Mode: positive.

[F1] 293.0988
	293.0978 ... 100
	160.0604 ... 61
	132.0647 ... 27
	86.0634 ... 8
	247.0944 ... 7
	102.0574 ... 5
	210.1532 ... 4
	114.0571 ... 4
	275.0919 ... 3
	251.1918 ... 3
EDTA, C10H16N2O8, [M+H]+, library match (level 2). SMILES O=C(O)CN(CCN(CC(=O)O)CC(=O)O)CC(=O)O. Belongs to Organic acids and derivatives / Carboxylic acids and derivatives. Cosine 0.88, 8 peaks. Retention 20 s.
Peak formulas, by exact mass: 132.0647: C5H10NO3+; 160.0604: C6H10NO4+; 247.0944: C9H15N2O6+ (CH2O2 lost); 293.0978: C10H17N2O8+ precursor

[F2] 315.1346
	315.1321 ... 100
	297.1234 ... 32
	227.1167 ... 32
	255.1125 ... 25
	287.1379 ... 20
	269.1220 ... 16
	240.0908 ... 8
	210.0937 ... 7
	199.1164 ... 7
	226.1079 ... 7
Likely formula C17H18N2O4 ([M+H]+, ion C17H19N2O4+). Retention 20 s.
Peak formulas, by exact mass: 226.1079: C11H16NO4+ (C6H3N lost); 227.1167: C14H15N2O+ (C3H4O3 lost); 240.0908: C14H12N2O2+•; 255.1125: C15H15N2O2+ (C2H4O2 lost); 287.1379: C16H19N2O3+ (CO lost); 297.1234: C17H17N2O3+ (H2O lost); 315.1321: C17H19N2O4+ precursor
Possible structures for C17H18N2O4 [M+H]+ (probability): 0.18 C=CC1=C(C)C(=O)NC1=Cc1[nH]c(C=O)c(CCC(=O)O)c1C; 0.09 C=CC1=C(C)C(=Cc2[nH]c(C=O)c(CCC(=O)O)c2C)NC1=O; 0.73 none of these

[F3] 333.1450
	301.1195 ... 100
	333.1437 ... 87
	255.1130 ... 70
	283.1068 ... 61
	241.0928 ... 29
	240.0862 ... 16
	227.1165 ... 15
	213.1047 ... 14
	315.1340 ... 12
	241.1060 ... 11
Likely formula C17H20N2O5 ([M+H]+, ion C17H21N2O5+). Retention 20 s.
Peak formulas, by exact mass: 227.1165: C14H15N2O+; 240.0862: C11H14NO5+ (C6H7N lost); 241.0928: C11H15NO5+•; 241.1060: C12H17O5+ (C5H4N2 lost); 255.1130: C15H15N2O2+ (C2H6O3 lost); 283.1068: C16H15N2O3+ (CH6O2 lost); 301.1195: C16H17N2O4+ (CH4O lost); 315.1340: C17H19N2O4+ (H2O lost); 333.1437: C17H21N2O5+ precursor

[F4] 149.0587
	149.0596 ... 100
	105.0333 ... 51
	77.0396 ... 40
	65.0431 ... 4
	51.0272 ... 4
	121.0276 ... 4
Ion formula C9H9O2+; adduct and structure open. Retention 38 s.
Peak formulas, by exact mass: 77.0396: C6H5+ (C3H4O2 lost); 105.0333: C7H5O+ (C2H4O lost); 121.0276: C7H5O2+ (C2H4 lost); 149.0596: C9H9O2+ precursor

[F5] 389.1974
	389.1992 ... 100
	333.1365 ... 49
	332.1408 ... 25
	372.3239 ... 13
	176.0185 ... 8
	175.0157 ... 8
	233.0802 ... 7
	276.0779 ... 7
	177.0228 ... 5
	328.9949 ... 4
Not annotated. Retention 46 s.

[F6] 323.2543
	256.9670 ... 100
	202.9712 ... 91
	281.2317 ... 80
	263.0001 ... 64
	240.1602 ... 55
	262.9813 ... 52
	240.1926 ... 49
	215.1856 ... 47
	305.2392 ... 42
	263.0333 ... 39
No annotation. Retention 62 s.

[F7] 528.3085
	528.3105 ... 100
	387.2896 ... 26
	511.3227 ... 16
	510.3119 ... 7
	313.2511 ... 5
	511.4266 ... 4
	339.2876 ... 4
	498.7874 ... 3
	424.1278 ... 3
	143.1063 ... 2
Fragments are those of a lysophosphatidylethanolamine. Mass fits LPE 22:5, C27H46NO7P, as [M+H]+. Retention 95 s.
Peak formulas, by exact mass: 143.1063: C8H15O2+; 313.2511: C22H33O+; 339.2876: C21H39O3+; 387.2896: C25H39O3+; 528.3105: C27H47NO7P+ precursor

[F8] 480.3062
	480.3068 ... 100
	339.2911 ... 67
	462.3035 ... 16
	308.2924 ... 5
Lipid: LPE 18:1 (C23H46NO7P, [M+H]+). Retention 105 s.
Peak formulas, by exact mass: 339.2911: C21H39O3+; 480.3068: C23H47NO7P+ precursor

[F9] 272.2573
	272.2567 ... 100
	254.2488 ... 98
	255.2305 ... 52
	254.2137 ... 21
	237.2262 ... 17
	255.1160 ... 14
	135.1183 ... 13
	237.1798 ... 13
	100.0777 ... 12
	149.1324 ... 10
Ion formula C16H34NO2+; adduct and structure open. Retention 116 s.
Peak formulas, by exact mass: 149.1324: C11H17+; 254.2488: C16H32NO+ (H2O lost); 255.2305: C16H31O2+ (NH3 lost); 272.2567: C16H34NO2+ precursor

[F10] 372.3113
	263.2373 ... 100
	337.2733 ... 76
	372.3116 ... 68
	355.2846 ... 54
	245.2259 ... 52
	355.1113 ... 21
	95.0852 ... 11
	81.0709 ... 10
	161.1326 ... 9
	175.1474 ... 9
Ion formula C21H42NO4+; adduct and structure open. Retention 137 s.
Peak formulas, by exact mass: 81.0709: C6H9+; 95.0852: C7H11+; 161.1326: C12H17+; 175.1474: C13H19+; 245.2259: C18H29+; 263.2373: C18H31O+; 337.2733: C21H37O3+ (H2O + NH3 lost); 355.2846: C21H39O4+ (NH3 lost); 372.3116: C21H42NO4+ precursor

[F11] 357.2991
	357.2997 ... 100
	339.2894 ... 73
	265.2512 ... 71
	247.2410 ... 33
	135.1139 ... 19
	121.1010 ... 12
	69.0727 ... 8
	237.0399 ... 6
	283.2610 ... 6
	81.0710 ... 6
[M+H]+ of MG 18:1, C21H40O4. Retention 173 s.
Peak formulas, by exact mass: 81.0710: C6H9+; 121.1010: C9H13+; 247.2410: C18H31+; 265.2512: C18H33O+ (C3H8O3 lost); 339.2894: C21H39O3+ (H2O lost); 357.2997: C21H41O4+ precursor

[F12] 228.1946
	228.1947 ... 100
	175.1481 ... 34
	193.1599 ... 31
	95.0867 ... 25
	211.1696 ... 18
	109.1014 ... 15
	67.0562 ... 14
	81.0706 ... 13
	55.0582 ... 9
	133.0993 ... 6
Ion formula C13H26NO2+; adduct and structure open. Likely class: Fatty Acyls. Retention 197 s.
Peak formulas, by exact mass: 81.0706: C6H9+; 95.0867: C7H11+; 109.1014: C8H13+; 175.1481: C13H19+ (2 H2O + NH3 lost); 193.1599: C13H21O+ (H2O + NH3 lost); 211.1696: C13H23O2+ (NH3 lost); 228.1947: C13H26NO2+ precursor

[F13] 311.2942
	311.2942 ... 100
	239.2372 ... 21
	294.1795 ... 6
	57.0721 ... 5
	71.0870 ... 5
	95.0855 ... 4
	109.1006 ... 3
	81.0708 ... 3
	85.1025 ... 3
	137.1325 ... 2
Ion formula C20H39O2+; adduct and structure open. Retention 235 s.
Peak formulas, by exact mass: 81.0708: C6H9+; 95.0855: C7H11+; 109.1006: C8H13+; 137.1325: C10H17+; 239.2372: C16H31O+ (C4H8O lost); 311.2942: C20H39O2+ precursor
Possible structures for C20H40O3 [M+H-H2O]+ (probability): 0.07 3-hydroxybutyl hexadecanoate, CCCCCCCCCCCCCCCC(=O)OCCC(C)O; 0.05 2-hydroxybutyl hexadecanoate, CCCCCCCCCCCCCCCC(=O)OCC(O)CC; 0.88 none of these

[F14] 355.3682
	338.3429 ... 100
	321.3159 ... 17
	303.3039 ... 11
Ion formula C22H47N2O+; adduct and structure open. Retention 271 s.
Peak formulas, by exact mass: 338.3429: C22H44NO+ (NH3 lost)

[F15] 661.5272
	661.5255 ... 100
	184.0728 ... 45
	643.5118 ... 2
Lipid: SM 31:1;O2 (C36H73N2O6P, [M+H]+). Only the total of carbons and double bonds is known. Retention 286 s.
Peak formulas, by exact mass: 184.0728: C5H15NO4P+; 661.5255: C36H74N2O6P+ precursor

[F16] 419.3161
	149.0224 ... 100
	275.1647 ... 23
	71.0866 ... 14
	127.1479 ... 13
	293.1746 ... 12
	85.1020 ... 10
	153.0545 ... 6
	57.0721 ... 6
Formula C26H42O4, ion [M+H]+. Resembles Bis(3,5,5-trimethylhexyl) phthalate (CC(CCOC(=O)c1ccccc1C(=O)OCCC(C)CC(C)(C)C)CC(C)(C)C) but not peak for peak; possibly an isomer. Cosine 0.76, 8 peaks. Retention 295 s.
Peak formulas, by exact mass: 71.0866: C5H11+; 85.1020: C6H13+; 127.1479: C9H19+; 149.0224: C8H5O3+; 275.1647: C17H23O3+; 293.1746: C17H25O4+

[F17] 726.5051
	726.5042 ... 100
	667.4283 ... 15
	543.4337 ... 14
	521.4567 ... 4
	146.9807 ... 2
[M+Na]+ of PC 30:1, C38H74NO8P. Retention 327 s.
Peak formulas, by exact mass: 146.9807: C2H5NaO4P+; 667.4283: C35H65NaO8P+ (C3H9N lost); 726.5042: C38H74NNaO8P+ precursor

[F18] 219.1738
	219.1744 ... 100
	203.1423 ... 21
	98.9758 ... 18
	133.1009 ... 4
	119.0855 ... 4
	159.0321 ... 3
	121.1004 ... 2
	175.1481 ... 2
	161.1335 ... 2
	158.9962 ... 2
Ion formula C15H23O+; adduct and structure open. Retention 344 s.
Peak formulas, by exact mass: 119.0855: C9H11+; 121.1004: C9H13+ (C6H10O lost); 133.1009: C10H13+ (C5H10O lost); 161.1335: C12H17+ (C3H6O lost); 175.1481: C13H19+ (C2H4O lost); 203.1423: C14H19O+ (CH4 lost); 219.1744: C15H23O+ precursor
Possible structures for C15H24O2 [M+H-H2O]+ (probability): 0.30 3,5-Di-tert-butyl-4-hydroxybenzyl alcohol, CC(C)(C)c1cc(CO)cc(C(C)(C)C)c1O; 0.70 none of these

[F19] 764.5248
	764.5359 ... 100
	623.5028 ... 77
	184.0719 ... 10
Ion formula C43H75NO8P+; adduct and structure open. Likely class: Glycerophospholipids. Retention 366 s.
Peak formulas, by exact mass: 184.0719: C9H12O4+•; 623.5028: C41H67O4+

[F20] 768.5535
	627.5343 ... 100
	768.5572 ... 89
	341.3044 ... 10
Ion formula C43H79NO8P+; adduct and structure open. Likely class: Glycerophospholipids. Retention 422 s.
Peak formulas, by exact mass: 341.3044: C21H41O3+; 627.5343: C41H71O4+; 768.5572: C43H79NO8P+ precursor

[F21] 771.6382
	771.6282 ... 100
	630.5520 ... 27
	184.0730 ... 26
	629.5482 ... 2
Lipid: SM 39:2;O2 (C44H87N2O6P, [M+H]+). Only the total of carbons and double bonds is known. Retention 425 s.
Peak formulas, by exact mass: 184.0730: C5H15NO4P+

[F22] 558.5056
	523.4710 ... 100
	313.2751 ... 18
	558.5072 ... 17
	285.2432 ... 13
Best ion formula, uncertain: C33H68NO5+. Retention 444 s.
Peak formulas, by exact mass: 285.2432: C17H33O3+; 313.2751: C19H37O3+; 523.4710: C33H63O4+ (H2O + NH3 lost); 558.5072: C33H68NO5+ precursor

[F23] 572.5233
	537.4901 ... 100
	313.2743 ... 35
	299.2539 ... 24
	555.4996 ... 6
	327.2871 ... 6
Best ion formula, uncertain: C34H70NO5+. Retention 454 s.
Peak formulas, by exact mass: 313.2743: C19H37O3+; 327.2871: C20H39O3+; 537.4901: C34H65O4+ (H2O + NH3 lost); 555.4996: C34H67O5+ (NH3 lost)

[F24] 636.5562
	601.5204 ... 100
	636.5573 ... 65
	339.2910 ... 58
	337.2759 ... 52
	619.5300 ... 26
Ion formula C39H74NO5+; adduct and structure open. Likely class: Glycerolipids. Retention 457 s.
Peak formulas, by exact mass: 339.2910: C21H39O3+; 601.5204: C39H69O4+ (H2O + NH3 lost); 619.5300: C39H71O5+ (NH3 lost); 636.5573: C39H74NO5+ precursor

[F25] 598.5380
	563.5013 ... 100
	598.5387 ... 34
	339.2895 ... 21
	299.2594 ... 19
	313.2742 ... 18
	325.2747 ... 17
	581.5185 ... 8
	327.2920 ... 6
[M+NH4]+ of DG 33:1, C36H68O5 (rule-based lipid annotation). Only the total of carbons and double bonds is known. Retention 463 s.
Peak formulas, by exact mass: 299.2594: C18H35O3+; 313.2742: C19H37O3+; 325.2747: C20H37O3+; 339.2895: C21H39O3+; 563.5013: C36H67O4+ (H2O + NH3 lost); 598.5387: C36H72NO5+ precursor

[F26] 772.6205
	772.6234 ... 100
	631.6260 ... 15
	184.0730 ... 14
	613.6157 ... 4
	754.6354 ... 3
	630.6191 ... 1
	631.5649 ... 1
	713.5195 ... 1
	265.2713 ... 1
Lipid: PC O-36:2 (C44H86NO7P, [M+H]+). Sum composition; the individual chains are not resolved. Retention 465 s.
Peak formulas, by exact mass: 184.0730: C5H15NO4P+; 630.6191: C42H80NO2+; 631.5649: C41H75O4+; 772.6234: C44H87NO7P+ precursor

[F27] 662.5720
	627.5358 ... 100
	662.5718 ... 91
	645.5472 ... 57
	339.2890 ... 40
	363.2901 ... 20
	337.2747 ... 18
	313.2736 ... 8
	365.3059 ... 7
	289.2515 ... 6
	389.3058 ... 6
diacylglycerol; DG 38:4; C41H72O5; [M+NH4]+. Sum composition; the individual chains are not resolved. Retention 474 s.
Peak formulas, by exact mass: 289.2515: C20H33O+; 313.2736: C19H37O3+; 337.2747: C21H37O3+; 339.2890: C21H39O3+; 363.2901: C23H39O3+; 365.3059: C23H41O3+; 389.3058: C25H41O3+; 627.5358: C41H71O4+ (H2O + NH3 lost); 645.5472: C41H73O5+ (NH3 lost); 662.5718: C41H76NO5+ precursor

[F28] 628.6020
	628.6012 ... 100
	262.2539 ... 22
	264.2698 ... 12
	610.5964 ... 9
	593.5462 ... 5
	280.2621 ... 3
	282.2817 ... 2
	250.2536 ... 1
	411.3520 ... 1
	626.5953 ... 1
Ion formula C42H78NO2+; adduct and structure open. Retention 487 s.
Peak formulas, by exact mass: 250.2536: C17H32N+; 262.2539: C18H32N+; 264.2698: C18H34N+; 280.2621: C18H34NO+; 610.5964: C42H76NO+ (H2O lost)

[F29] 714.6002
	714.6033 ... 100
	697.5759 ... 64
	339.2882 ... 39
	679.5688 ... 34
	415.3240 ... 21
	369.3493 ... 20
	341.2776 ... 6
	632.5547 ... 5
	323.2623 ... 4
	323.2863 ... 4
diacylglycerol; DG 18:1_24:5; C45H76O5; [M+NH4]+. Retention 489 s.
Peak formulas, by exact mass: 339.2882: C21H39O3+; 369.3493: C27H45+; 679.5688: C45H75O4+ (H2O + NH3 lost); 697.5759: C45H77O5+ (NH3 lost); 714.6033: C45H80NO5+ precursor

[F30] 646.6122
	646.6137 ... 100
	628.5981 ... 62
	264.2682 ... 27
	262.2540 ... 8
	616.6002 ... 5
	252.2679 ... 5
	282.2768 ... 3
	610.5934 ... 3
Level 3: Cer 18:1;O2/24:2 | C42H79NO3 | [M+H]+. Double-bond positions are not determined. Retention 491 s.
Peak formulas, by exact mass: 252.2679: C17H34N+; 262.2540: C18H32N+; 264.2682: C18H34N+; 610.5934: C42H76NO+ (2 H2O lost); 616.6002: C41H78NO2+ (CH2O lost); 646.6137: C42H80NO3+ precursor

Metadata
Organism: Homo sapiens
Run details: material: plasma
Title: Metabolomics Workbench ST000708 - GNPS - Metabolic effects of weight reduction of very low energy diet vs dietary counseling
